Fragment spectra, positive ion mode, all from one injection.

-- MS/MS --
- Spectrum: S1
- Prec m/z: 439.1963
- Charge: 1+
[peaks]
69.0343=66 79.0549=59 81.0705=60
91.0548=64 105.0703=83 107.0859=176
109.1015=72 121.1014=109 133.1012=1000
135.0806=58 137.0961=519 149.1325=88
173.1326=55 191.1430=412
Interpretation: The ion is C22H31O9+. CE 27.5.
Fragment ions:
- 191.1430 C13H19O+
- 173.1326 C13H17+
- 149.1325 C11H17+
- 137.0961 C9H13O+
- 135.0806 C9H11O+
- 133.1012 C10H13+
- 121.1014 C9H13+
- 109.1015 C8H13+
- 107.0859 C8H11+
- 105.0703 C8H9+
- 91.0548 C7H7+
- 81.0705 C6H9+
- 79.0549 C6H7+
- 69.0343 C4H5O+

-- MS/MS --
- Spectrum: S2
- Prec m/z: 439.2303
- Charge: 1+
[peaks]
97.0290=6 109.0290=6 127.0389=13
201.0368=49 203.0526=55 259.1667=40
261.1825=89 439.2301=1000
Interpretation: C21H36NaO8+; most likely C21H36O8 as [M+Na]+. No structure assigned. CE 27.5.
Fragment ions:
- 439.2301 C21H36NaO8+ (precursor)
- 261.1825 C15H26NaO2+
- 259.1667 C15H24NaO2+
- 203.0526 C6H12NaO6+
- 201.0368 C6H10NaO6+
- 127.0389 C6H7O3+
- 109.0290 C6H5O2+
- 97.0290 C5H5O2+

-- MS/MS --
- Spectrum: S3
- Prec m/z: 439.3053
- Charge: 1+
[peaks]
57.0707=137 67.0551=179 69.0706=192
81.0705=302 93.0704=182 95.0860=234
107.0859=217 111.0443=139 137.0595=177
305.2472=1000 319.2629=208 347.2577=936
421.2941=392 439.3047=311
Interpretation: The ion is C25H43O6+. CE 27.5.
Fragment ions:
- 439.3047 C25H43O6+ (precursor)
- 421.2941 C25H41O5+
- 347.2577 C22H35O3+
- 319.2629 C21H35O2+
- 305.2472 C20H33O2+
- 137.0595 C8H9O2+
- 111.0443 C6H7O2+
- 107.0859 C8H11+
- 95.0860 C7H11+
- 93.0704 C7H9+
- 81.0705 C6H9+
- 69.0706 C5H9+
- 67.0551 C5H7+
- 57.0707 C4H9+

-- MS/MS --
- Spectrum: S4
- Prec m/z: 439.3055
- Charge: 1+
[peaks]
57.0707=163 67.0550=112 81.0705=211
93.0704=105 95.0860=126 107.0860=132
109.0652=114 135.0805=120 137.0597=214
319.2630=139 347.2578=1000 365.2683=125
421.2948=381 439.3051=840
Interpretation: The ion is C25H43O6+. CE 27.5.
Fragment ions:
- 439.3051 C25H43O6+ (precursor)
- 421.2948 C25H41O5+
- 365.2683 C22H37O4+
- 347.2578 C22H35O3+
- 319.2630 C21H35O2+
- 137.0597 C8H9O2+
- 135.0805 C9H11O+
- 109.0652 C7H9O+
- 107.0860 C8H11+
- 95.0860 C7H11+
- 93.0704 C7H9+
- 81.0705 C6H9+
- 67.0550 C5H7+
- 57.0707 C4H9+

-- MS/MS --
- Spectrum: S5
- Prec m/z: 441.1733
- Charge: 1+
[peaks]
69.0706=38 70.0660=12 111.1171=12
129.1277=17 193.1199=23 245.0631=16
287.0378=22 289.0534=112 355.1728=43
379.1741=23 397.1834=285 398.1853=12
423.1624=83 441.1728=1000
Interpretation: C19H30NaO10+; most likely C19H30O10 as [M+Na]+. No structure assigned. CE 27.5.
Candidates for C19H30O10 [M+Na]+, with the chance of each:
- CC(C)C1=CC(OC2OC(COC(=O)CC(=O)O)C(O)C(O)C2O)C(C)(O)CC1: 0.12
- C=CC(C)(O)CCC=C(C)COC1OC(COC(=O)CC(=O)O)C(O)C(O)C1O (in silico): 0.08
- something else: 0.80
Fragment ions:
- 441.1728 C19H30NaO10+ (precursor)
- 423.1624 C19H28NaO9+
- 397.1834 C18H30NaO8+
- 379.1741 C18H28NaO7+
- 355.1728 C16H28NaO7+
- 289.0534 C9H14NaO9+
- 287.0378 C9H12NaO9+
- 245.0631 C8H14NaO7+
- 193.1199 C10H18NaO2+
- 129.1277 C8H17O+
- 111.1171 C8H15+
- 69.0706 C5H9+

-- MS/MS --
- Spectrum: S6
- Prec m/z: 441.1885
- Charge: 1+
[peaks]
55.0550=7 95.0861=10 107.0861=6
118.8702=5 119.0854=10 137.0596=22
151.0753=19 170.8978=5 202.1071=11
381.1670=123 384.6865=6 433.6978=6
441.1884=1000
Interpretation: C23H30NaO7+; most likely C23H30O7 as [M+Na]+. No structure assigned. CE 27.5.
Candidates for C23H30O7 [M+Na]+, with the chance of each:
- COc1cc(CC(COC(C)=O)C(CO)Cc2ccc(OC)c(OC)c2)ccc1O (in silico): 0.08
- Picrasin B acetate, COC1=C(C)C2CC(=O)OC3CC4C(C)CC(OC(C)=O)C(=O)C4(C)C(C1=O)C32C: 0.04
- something else: 0.88
Fragment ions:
- 441.1884 C23H30NaO7+ (precursor)
- 381.1670 C21H26NaO5+
- 151.0753 C9H11O2+
- 137.0596 C8H9O2+
- 119.0854 C9H11+
- 107.0861 C8H11+
- 95.0861 C7H11+
- 55.0550 C4H7+

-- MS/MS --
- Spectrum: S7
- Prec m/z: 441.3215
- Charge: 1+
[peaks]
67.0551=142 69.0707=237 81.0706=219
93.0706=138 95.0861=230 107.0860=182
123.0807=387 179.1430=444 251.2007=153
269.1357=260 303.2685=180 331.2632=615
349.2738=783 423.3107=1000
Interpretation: C25H45O6+; most likely C25H44O6 as [M+H]+. No structure assigned. CE 27.5.
Candidates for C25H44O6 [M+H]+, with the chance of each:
- 2,3-dihydroxypropyl (Z)-9,10-diacetyloctadec-9-enoate, CCCCCCCCC(C(C)=O)=C(CCCCCCCC(=O)OCC(O)CO)C(C)=O: 0.11
- something else: 0.89
Fragment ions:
- 423.3107 C25H43O5+
- 349.2738 C22H37O3+
- 331.2632 C22H35O2+
- 303.2685 C21H35O+
- 251.2007 C16H27O2+
- 179.1430 C12H19O+
- 123.0807 C8H11O+
- 107.0860 C8H11+
- 95.0861 C7H11+
- 93.0706 C7H9+
- 81.0706 C6H9+
- 69.0707 C5H9+
- 67.0551 C5H7+

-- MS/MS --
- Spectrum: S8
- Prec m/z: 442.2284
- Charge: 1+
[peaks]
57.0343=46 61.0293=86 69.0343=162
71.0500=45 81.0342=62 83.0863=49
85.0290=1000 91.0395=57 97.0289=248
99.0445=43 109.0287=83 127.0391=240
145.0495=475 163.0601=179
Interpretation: C18H36NO11+; most likely C18H32O11 as [M+NH4]+. No structure assigned. Class: Fatty Acyls. CE 27.5.
Fragment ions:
- 163.0601 C6H11O5+
- 145.0495 C6H9O4+
- 127.0391 C6H7O3+
- 109.0287 C6H5O2+
- 99.0445 C5H7O2+
- 97.0289 C5H5O2+
- 91.0395 C3H7O3+
- 85.0290 C4H5O2+
- 83.0863 C6H11+
- 81.0342 C5H5O+
- 71.0500 C4H7O+
- 69.0343 C4H5O+
- 61.0293 C2H5O2+
- 57.0343 C3H5O+

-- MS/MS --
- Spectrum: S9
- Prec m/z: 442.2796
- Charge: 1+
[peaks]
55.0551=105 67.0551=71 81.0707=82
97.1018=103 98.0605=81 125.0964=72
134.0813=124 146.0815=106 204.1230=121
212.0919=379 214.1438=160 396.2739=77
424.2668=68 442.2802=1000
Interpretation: Ion formula probably C23H40NO7+. CE 27.5.
Fragment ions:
- 442.2802 C23H40NO7+ (precursor)
- 396.2739 C22H38NO5+
- 214.1438 C11H20NO3+
- 212.0919 C10H14NO4+
- 204.1230 C9H18NO4+
- 146.0815 C6H12NO3+
- 134.0813 C5H12NO3+
- 125.0964 C8H13O+
- 98.0605 C5H8NO+
- 97.1018 C7H13+
- 81.0707 C6H9+
- 67.0551 C5H7+
- 55.0551 C4H7+

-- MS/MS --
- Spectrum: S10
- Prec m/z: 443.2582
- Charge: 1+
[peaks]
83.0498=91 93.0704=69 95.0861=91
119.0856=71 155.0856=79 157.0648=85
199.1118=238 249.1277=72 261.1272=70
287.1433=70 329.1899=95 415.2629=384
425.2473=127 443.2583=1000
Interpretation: The ion is C30H35O3+. CE 27.5.
Fragment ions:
- 443.2583 C30H35O3+ (precursor)
- 425.2473 C30H33O2+
- 415.2629 C29H35O2+
- 329.1899 C24H25O+
- 287.1433 C21H19O+
- 261.1272 C19H17O+
- 249.1277 C18H17O+
- 199.1118 C14H15O+
- 157.0648 C11H9O+
- 155.0856 C12H11+
- 119.0856 C9H11+
- 95.0861 C7H11+
- 93.0704 C7H9+
- 83.0498 C5H7O+

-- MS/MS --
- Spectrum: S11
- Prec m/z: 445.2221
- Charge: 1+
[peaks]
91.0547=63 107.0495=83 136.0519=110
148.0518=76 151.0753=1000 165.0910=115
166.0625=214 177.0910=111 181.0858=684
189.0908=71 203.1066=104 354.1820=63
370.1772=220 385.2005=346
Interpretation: The ion is C25H33O7+. CE 27.5.
Fragment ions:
- 385.2005 C23H29O5+
- 370.1772 C22H26O5+•
- 203.1066 C13H15O2+
- 189.0908 C12H13O2+
- 181.0858 C10H13O3+
- 177.0910 C11H13O2+
- 166.0625 C9H10O3+•
- 165.0910 C10H13O2+
- 151.0753 C9H11O2+
- 136.0519 C8H8O2+•
- 107.0495 C7H7O+
- 91.0547 C7H7+

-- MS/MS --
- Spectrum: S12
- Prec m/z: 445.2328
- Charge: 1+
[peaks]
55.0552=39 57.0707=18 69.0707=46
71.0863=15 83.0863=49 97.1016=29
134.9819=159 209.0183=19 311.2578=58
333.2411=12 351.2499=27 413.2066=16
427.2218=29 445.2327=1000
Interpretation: C20H39NaO7P+; most likely C20H39O7P as [M+Na]+. No structure assigned. Class: Glycerophospholipids. CE 27.5.
Candidates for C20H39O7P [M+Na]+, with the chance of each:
- CCCCCCC=CCCCCCCCC(=O)OCC(O)COP(=O)(O)OC (in silico): 0.17
- something else: 0.83
Fragment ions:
- 445.2327 C20H39NaO7P+ (precursor)
- 427.2218 C20H37NaO6P+
- 413.2066 C19H35NaO6P+
- 333.2411 C19H34NaO3+
- 311.2578 C19H35O3+
- 209.0183 C4H11NaO6P+
- 134.9819 CH5NaO4P+
- 97.1016 C7H13+
- 83.0863 C6H11+
- 71.0863 C5H11+
- 69.0707 C5H9+
- 57.0707 C4H9+
- 55.0552 C4H7+

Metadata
Source given for the study: Rostellularia procumbens
Mass spectrometer: Q Exactive
Data set: Reference metabolome of Rostellularia procumbens, several tissues, redundant spectra removed
